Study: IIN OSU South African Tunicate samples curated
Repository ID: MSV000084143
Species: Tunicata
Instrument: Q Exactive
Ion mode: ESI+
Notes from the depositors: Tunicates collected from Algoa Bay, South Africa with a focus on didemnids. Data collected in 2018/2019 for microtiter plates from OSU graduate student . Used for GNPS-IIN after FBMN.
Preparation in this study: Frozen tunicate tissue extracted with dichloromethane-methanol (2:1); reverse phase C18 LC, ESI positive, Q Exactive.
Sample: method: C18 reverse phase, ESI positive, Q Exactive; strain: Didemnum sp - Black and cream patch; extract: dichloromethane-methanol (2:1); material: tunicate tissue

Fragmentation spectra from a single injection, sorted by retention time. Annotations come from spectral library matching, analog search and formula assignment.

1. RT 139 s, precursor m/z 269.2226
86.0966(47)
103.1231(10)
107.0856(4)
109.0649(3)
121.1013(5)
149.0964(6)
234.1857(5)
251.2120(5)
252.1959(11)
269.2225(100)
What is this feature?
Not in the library, but it fragments like 3-hydroxydecanoyl cadaverine (CCCCCCCC(O)CC(=O)NCCCCCN) offset by -4.0313 = -H4. That gives C15H28N2O2 ([M+H]+). The formula is firmer than the structure.
Peak assignments: 86.0966 C5H12N+; 103.1231 C5H15N2+; 107.0856 C8H11+; 234.1857 C15H24NO+; 251.2120 C15H27N2O+; 252.1959 C15H26NO2+; 269.2225 C15H29N2O2+ precursor

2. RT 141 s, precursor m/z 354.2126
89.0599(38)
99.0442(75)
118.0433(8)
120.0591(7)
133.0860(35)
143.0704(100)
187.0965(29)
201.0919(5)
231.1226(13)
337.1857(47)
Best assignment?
Likely formula C15H28O8 ([M+NH4]+, ion C15H32NO8+). Estimated probability 1.00.
Peak assignments: 89.0599 C4H9O2+; 99.0442 C5H7O2+; 133.0860 C6H13O3+; 143.0704 C7H11O3+; 187.0965 C9H15O4+; 337.1857 C15H29O8+

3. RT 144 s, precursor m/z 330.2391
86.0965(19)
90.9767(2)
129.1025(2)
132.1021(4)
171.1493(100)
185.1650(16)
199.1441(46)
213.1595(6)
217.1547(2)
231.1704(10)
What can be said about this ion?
Likely formula C16H31N3O4 ([M+H]+, ion C16H32N3O4+). Estimated probability 1.00.
Ranked candidates for C16H31N3O4 [M+H]+: Val-Val-Ile, CCC(C)C(NC(=O)C(NC(=O)C(N)C(C)C)C(C)C)C(=O)O: 0.25; Val-Val-Leu, CC(C)CC(NC(=O)C(NC(=O)C(N)C(C)C)C(C)C)C(=O)O: 0.16; none of these: 0.59
Peak assignments: 86.0965 C5H12N+; 171.1493 C9H19N2O+; 185.1650 C10H21N2O+; 199.1441 C10H19N2O2+; 213.1595 C11H21N2O2+; 231.1704 C11H23N2O3+

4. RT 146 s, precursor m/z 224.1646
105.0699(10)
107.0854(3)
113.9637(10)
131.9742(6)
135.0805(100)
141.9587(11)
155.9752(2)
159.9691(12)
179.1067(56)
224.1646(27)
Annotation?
Composition C13H22NO2+; not identified further. Estimated probability 0.99.
Peak assignments: 105.0699 C8H9+; 135.0805 C9H11O+; 179.1067 C11H15O2+; 224.1646 C13H22NO2+ precursor

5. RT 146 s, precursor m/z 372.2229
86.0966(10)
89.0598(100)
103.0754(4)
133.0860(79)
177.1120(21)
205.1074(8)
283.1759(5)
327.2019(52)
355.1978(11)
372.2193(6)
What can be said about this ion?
Likely formula C15H30O9 ([M+NH4]+, ion C15H34NO9+). Estimated probability 0.95.
Ranked candidates for C15H30O9 [M+NH4]+: O=C(O)CCOCCOCCOCCOCCOCCOCCO: 0.43; COC(=O)COCCOCCOCCOCCOCCOCCO: 0.09; none of these: 0.48
Peak assignments: 89.0598 C4H9O2+; 103.0754 C5H11O2+; 133.0860 C6H13O3+; 177.1120 C8H17O4+; 283.1759 C12H27O7+; 327.2019 C14H31O8+; 355.1978 C15H31O9+; 372.2193 C15H34NO9+ precursor

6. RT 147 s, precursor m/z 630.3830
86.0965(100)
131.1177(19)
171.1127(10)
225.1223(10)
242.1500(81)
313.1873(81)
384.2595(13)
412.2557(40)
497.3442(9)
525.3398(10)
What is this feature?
Likely formula C28H51N7O9 ([M+H]+, ion C28H52N7O9+). Estimated probability 0.98.
Peak assignments: 86.0965 C5H12N+; 131.1177 C6H15N2O+; 171.1127 C8H15N2O2+; 242.1500 C11H20N3O3+; 525.3398 C25H45N6O6+

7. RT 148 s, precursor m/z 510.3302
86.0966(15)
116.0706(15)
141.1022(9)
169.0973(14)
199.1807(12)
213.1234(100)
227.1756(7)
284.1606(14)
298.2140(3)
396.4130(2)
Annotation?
Likely formula C25H43N5O6 ([M+H]+, ion C25H44N5O6+). Estimated probability 0.99.
Peak assignments: 86.0966 C5H12N+; 116.0706 C5H10NO2+; 141.1022 C7H13N2O+; 169.0973 C8H13N2O2+; 199.1807 C11H23N2O+; 213.1234 C10H17N2O3+; 227.1756 C12H23N2O2+; 284.1606 C13H22N3O4+

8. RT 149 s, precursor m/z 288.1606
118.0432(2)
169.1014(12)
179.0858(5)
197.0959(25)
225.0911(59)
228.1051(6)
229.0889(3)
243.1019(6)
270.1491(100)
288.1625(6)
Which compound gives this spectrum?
Best ion formula, uncertain: C17H22NO3+. Estimated probability 0.80.
Ranked candidates for C17H21NO3 [M+H]+: galanthamine, COc1ccc2c3c1OC1CC(O)C=CC31CCN(C)C2: 0.12; none of these: 0.88
Peak assignments: 169.1014 C13H13+; 179.0858 C14H11+; 197.0959 C14H13O+; 225.0911 C15H13O2+; 243.1019 C15H15O3+; 270.1491 C17H20NO2+; 288.1625 C17H22NO3+ precursor

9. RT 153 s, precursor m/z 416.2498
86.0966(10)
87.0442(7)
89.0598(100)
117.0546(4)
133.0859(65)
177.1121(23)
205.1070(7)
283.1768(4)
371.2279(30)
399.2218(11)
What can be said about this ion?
Likely formula C17H34O10 ([M+NH4]+, ion C17H38NO10+). Estimated probability 0.92.
Ranked candidates for C17H34O10 [M+NH4]+: O=COCCOCCOCCOCCOCCOCCOCCOCCO (in silico): 0.20; none of these: 0.80
Peak assignments: 87.0442 C4H7O2+; 89.0598 C4H9O2+; 117.0546 C5H9O3+; 133.0859 C6H13O3+; 177.1121 C8H17O4+; 205.1070 C9H17O5+; 283.1768 C12H27O7+; 371.2279 C16H35O9+; 399.2218 C17H35O10+

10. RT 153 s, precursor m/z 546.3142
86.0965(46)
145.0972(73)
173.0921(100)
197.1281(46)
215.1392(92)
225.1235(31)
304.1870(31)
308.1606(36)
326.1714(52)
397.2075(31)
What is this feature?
Likely formula C24H43N5O9 ([M+H]+, ion C24H44N5O9+). Class: Carboxylic acids and derivatives. Estimated probability 0.96.
Peak assignments: 86.0965 C5H12N+; 145.0972 C6H13N2O2+; 173.0921 C7H13N2O3+; 197.1281 C10H17N2O2+; 215.1392 C10H19N2O3+; 225.1235 C11H17N2O3+; 304.1870 C13H26N3O5+; 308.1606 C15H22N3O4+; 326.1714 C15H24N3O5+; 397.2075 C18H29N4O6+

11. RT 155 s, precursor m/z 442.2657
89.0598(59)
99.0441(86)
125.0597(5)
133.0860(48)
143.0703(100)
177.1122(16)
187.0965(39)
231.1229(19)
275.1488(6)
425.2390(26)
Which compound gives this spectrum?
Likely formula C19H36O10 ([M+NH4]+, ion C19H40NO10+). Estimated probability 0.99.
Peak assignments: 89.0598 C4H9O2+; 99.0441 C5H7O2+; 125.0597 C7H9O2+; 133.0860 C6H13O3+; 143.0703 C7H11O3+; 177.1122 C8H17O4+; 187.0965 C9H15O4+; 231.1229 C11H19O5+; 425.2390 C19H37O10+

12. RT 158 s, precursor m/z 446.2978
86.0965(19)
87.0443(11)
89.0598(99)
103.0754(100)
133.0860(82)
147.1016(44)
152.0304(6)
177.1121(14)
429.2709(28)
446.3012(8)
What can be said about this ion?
Likely formula C19H40O10 ([M+NH4]+, ion C19H44NO10+). Estimated probability 0.97.
Ranked candidates for C19H40O10 [M+NH4]+: nonaethylene glycol monomethyl ether, COCCOCCOCCOCCOCCOCCOCCOCCOCCO: 0.50; none of these: 0.50
Peak assignments: 87.0443 C4H7O2+; 89.0598 C4H9O2+; 103.0754 C5H11O2+; 133.0860 C6H13O3+; 147.1016 C7H15O3+; 177.1121 C8H17O4+; 429.2709 C19H41O10+; 446.3012 C19H44NO10+ precursor

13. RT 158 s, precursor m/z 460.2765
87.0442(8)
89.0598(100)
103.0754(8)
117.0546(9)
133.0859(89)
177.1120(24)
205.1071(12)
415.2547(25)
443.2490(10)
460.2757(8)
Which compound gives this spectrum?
Likely formula C19H38O11 ([M+NH4]+, ion C19H42NO11+). Estimated probability 0.93.
Ranked candidates for C19H38O11 [M+NH4]+: O=COCCOCCOCCOCCOCCOCCOCCOCCOCCO (in silico): 0.18; O=C(O)CCOCCOCCOCCOCCOCCOCCOCCOCCO: 0.12; none of these: 0.70
Peak assignments: 87.0442 C4H7O2+; 89.0598 C4H9O2+; 103.0754 C5H11O2+; 117.0546 C5H9O3+; 133.0859 C6H13O3+; 177.1120 C8H17O4+; 205.1071 C9H17O5+; 415.2547 C18H39O10+; 443.2490 C19H39O11+; 460.2757 C19H42NO11+ precursor

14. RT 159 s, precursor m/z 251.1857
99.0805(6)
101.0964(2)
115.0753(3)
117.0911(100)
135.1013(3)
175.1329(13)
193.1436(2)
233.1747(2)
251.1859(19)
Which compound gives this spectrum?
Likely formula C12H26O5 ([M+H]+, ion C12H27O5+). Class: Organooxygen compounds. Estimated probability 1.00.
Ranked candidates for C12H26O5 [M+H]+: CC(O)COCC(C)OC(C)COCC(C)O: 0.29; Tetrapropylene glycol, CC(O)COC(C)COC(C)COC(C)CO: 0.18; CC(O)COC(C)COCC(C)OCC(C)O: 0.17; 1-[2-[2-(2-hydroxypropoxy)propoxy]propoxy]propan-2-ol, CC(O)COCC(C)OCC(C)OCC(C)O: 0.09; 3-[3-[3-(3-hydroxypropoxy)propoxy]propoxy]propan-1-ol, OCCCOCCCOCCCOCCCO: 0.09; none of these: 0.18
Peak assignments: 99.0805 C6H11O+; 117.0911 C6H13O2+; 175.1329 C9H19O3+; 251.1859 C12H27O5+ precursor

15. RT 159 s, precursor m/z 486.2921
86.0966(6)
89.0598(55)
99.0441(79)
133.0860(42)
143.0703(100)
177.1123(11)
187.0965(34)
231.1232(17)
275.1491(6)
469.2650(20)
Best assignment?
Likely formula C21H40O11 ([M+NH4]+, ion C21H44NO11+). Estimated probability 0.96.
Ranked candidates for C21H40O11 [M+NH4]+: CC(=O)CCC(=O)OCCOCCOCCOCCOCCOCCOCCOCCO (in silico): 0.15; C=CC(=O)OCCOCCOCCOCCOCCOCCOCCOCCOCCO: 0.03; none of these: 0.82
Peak assignments: 89.0598 C4H9O2+; 99.0441 C5H7O2+; 133.0860 C6H13O3+; 143.0703 C7H11O3+; 177.1123 C8H17O4+; 187.0965 C9H15O4+; 231.1232 C11H19O5+; 469.2650 C21H41O11+

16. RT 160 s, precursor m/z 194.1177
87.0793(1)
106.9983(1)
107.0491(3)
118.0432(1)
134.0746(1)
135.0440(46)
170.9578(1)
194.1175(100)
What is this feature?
Composition C11H16NO2+; not identified further. Estimated probability 0.99.
Peak assignments: 107.0491 C7H7O+; 135.0440 C8H7O2+; 194.1175 C11H16NO2+ precursor

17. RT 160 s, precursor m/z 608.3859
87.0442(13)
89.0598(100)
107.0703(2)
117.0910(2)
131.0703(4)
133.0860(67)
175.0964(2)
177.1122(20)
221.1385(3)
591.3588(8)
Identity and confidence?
[M+NH4]+ of C26H54O14. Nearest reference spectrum HO-PEG13-OH, O(CCOCCO)CCOCCOCCOCCOCCOCCOCCOCCOCCOCCOCCO; the fit is partial, so an isomer is as likely.
Peak assignments: 87.0442 C4H7O2+; 89.0598 C4H9O2+; 117.0910 C6H13O2+; 133.0860 C6H13O3+; 177.1122 C8H17O4+; 221.1385 C10H21O5+

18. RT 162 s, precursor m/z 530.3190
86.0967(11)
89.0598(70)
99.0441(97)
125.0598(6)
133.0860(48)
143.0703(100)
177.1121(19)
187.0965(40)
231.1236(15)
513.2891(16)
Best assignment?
Likely formula C23H44O12 ([M+NH4]+, ion C23H48NO12+). Estimated probability 0.99.
Ranked candidates for C23H44O12 [M+NH4]+: C=CC(=O)OCCOCCOCCOCCOCCOCCOCCOCCOCCOCCO: 0.24; COC(=O)C(C)=COCCOCCOCCOCCOCCOCCOCCOCCOCCO: 0.05; CC(=O)CCC(=O)OCCOCCOCCOCCOCCOCCOCCOCCOCCO (in silico): 0.05; none of these: 0.66
Peak assignments: 89.0598 C4H9O2+; 99.0441 C5H7O2+; 125.0598 C7H9O2+; 133.0860 C6H13O3+; 143.0703 C7H11O3+; 177.1121 C8H17O4+; 187.0965 C9H15O4+; 231.1236 C11H19O5+; 513.2891 C23H45O12+

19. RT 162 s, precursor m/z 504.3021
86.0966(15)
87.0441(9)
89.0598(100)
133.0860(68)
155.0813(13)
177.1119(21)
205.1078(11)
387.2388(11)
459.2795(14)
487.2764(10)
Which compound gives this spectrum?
Likely formula C21H42O12 ([M+NH4]+, ion C21H46NO12+). Estimated probability 0.95.
Ranked candidates for C21H42O12 [M+NH4]+: O=C(O)CCOCCOCCOCCOCCOCCOCCOCCOCCOCCO: 0.14; COC(=O)COCCOCCOCCOCCOCCOCCOCCOCCOCCO: 0.07; none of these: 0.79
Peak assignments: 87.0441 C4H7O2+; 89.0598 C4H9O2+; 133.0860 C6H13O3+; 177.1119 C8H17O4+; 205.1078 C9H17O5+; 387.2388 C20H35O7+; 459.2795 C20H43O11+; 487.2764 C21H43O12+

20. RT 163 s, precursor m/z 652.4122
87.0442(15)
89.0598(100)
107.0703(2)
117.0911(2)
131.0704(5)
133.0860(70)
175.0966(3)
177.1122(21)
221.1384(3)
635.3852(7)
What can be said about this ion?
Tentative: HO-PEG14-OH (C28H58O15, [M+NH4]+), OCCOCCOCCOCCOCCOCCOCCOCCOCCOCCOCCOCCOCCOCCO, or a close isomer.
Peak assignments: 87.0442 C4H7O2+; 89.0598 C4H9O2+; 117.0911 C6H13O2+; 131.0704 C6H11O3+; 133.0860 C6H13O3+; 175.0966 C8H15O4+; 177.1122 C8H17O4+; 221.1384 C10H21O5+; 635.3852 C28H59O15+
